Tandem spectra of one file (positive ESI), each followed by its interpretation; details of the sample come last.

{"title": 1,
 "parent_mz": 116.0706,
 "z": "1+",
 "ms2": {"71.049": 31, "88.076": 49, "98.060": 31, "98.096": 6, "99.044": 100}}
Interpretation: Composition C5H10NO2+; not identified further. Observed at 10.9 min.
Annotated peaks: 99.044 = C5H7O2+ (loss of NH3); 98.060 = C5H8NO+ (loss of H2O); 88.076 = C4H10NO+ (loss of CO); 71.049 = C4H7O+ (loss of CH3NO)

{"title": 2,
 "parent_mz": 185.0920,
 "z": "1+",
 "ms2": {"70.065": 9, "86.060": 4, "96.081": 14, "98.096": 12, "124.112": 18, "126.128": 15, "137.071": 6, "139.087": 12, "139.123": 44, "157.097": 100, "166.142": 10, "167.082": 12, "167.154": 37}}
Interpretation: Likely formula C8H12N2O3 ([M+H]+, ion C8H13N2O3+). Class: Carboxylic acids and derivatives. Observed at 11.0 min.
Annotated peaks: 167.082 = C8H11N2O2+ (loss of H2O); 157.097 = C7H13N2O2+ (loss of CO); 139.087 = C7H11N2O+ (loss of CH2O2); 137.071 = C7H9N2O+ (loss of CH4O2); 98.096 = C6H12N+ (loss of C2HNO3); 96.081 = C6H10N+ (loss of C2H3NO3); 86.060 = C4H8NO+ (loss of C4H5NO2); 70.065 = C4H8N+

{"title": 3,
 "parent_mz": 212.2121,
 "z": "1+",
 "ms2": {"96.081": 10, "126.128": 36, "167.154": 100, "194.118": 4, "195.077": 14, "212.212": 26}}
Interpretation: Likely formula C12H25N3 ([M+H]+, ion C12H26N3+). Observed at 11.0 min.
Annotated peaks: 212.212 = C12H26N3+ (precursor); 167.154 = C10H19N2+ (loss of C2H7N); 126.128 = C8H16N+ (loss of C4H10N2); 96.081 = C6H10N+

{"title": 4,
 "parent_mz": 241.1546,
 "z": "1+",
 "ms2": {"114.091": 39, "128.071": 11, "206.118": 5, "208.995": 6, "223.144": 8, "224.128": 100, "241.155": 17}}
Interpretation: Composition C12H21N2O3+; not identified further. Observed at 11.1 min.
Annotated peaks: 241.155 = C12H21N2O3+ (precursor); 224.128 = C12H18NO3+ (loss of NH3); 223.144 = C12H19N2O2+ (loss of H2O); 206.118 = C12H16NO2+ (loss of H2O + NH3); 128.071 = C6H10NO2+; 114.091 = C6H12NO+

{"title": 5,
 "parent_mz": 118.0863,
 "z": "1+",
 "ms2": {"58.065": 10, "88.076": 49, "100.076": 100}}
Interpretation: Composition C5H12NO2+; not identified further. Observed at 11.3 min.
Annotated peaks: 100.076 = C5H10NO+ (loss of H2O); 88.076 = C4H10NO+ (loss of CH2O); 58.065 = C3H8N+ (loss of C2H4O2)

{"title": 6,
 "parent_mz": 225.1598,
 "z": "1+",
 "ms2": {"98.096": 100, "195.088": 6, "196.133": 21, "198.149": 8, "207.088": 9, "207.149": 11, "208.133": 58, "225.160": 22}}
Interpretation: Composition C12H21N2O2+; not identified further. Observed at 11.3 min.
Annotated peaks: 225.160 = C12H21N2O2+ (precursor); 208.133 = C12H18NO2+ (loss of NH3); 207.149 = C12H19N2O+ (loss of H2O); 198.149 = C11H20NO2+ (loss of HCN); 196.133 = C11H18NO2+ (loss of CH3N); 98.096 = C6H12N+

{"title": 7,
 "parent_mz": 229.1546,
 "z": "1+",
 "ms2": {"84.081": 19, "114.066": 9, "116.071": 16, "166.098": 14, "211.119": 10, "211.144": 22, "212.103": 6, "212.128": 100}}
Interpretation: Likely formula C11H20N2O3 ([M+H]+, ion C11H21N2O3+). Observed at 11.3 min.
Annotated peaks: 212.128 = C11H18NO3+ (loss of NH3); 211.144 = C11H19N2O2+ (loss of H2O); 116.071 = C5H10NO2+; 84.081 = C5H10N+

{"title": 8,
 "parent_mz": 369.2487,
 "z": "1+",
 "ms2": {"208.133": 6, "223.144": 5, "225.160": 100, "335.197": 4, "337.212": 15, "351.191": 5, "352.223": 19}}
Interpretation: Likely formula C18H32N4O4 ([M+H]+, ion C18H33N4O4+). Observed at 11.3 min.
Annotated peaks: 352.223 = C18H30N3O4+ (loss of NH3); 225.160 = C12H21N2O2+; 223.144 = C12H19N2O2+; 208.133 = C12H18NO2+

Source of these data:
Source given for the study: environmental samples
Mass spectrometer: LTQ Orbitrap Velos Pro
Run details: microcosm type: abiotic; time: day 0; setting: West Elk stream; treatment: DBNPA biocide; material: stream water; health: hydraulic fracturing unimpacted
Project: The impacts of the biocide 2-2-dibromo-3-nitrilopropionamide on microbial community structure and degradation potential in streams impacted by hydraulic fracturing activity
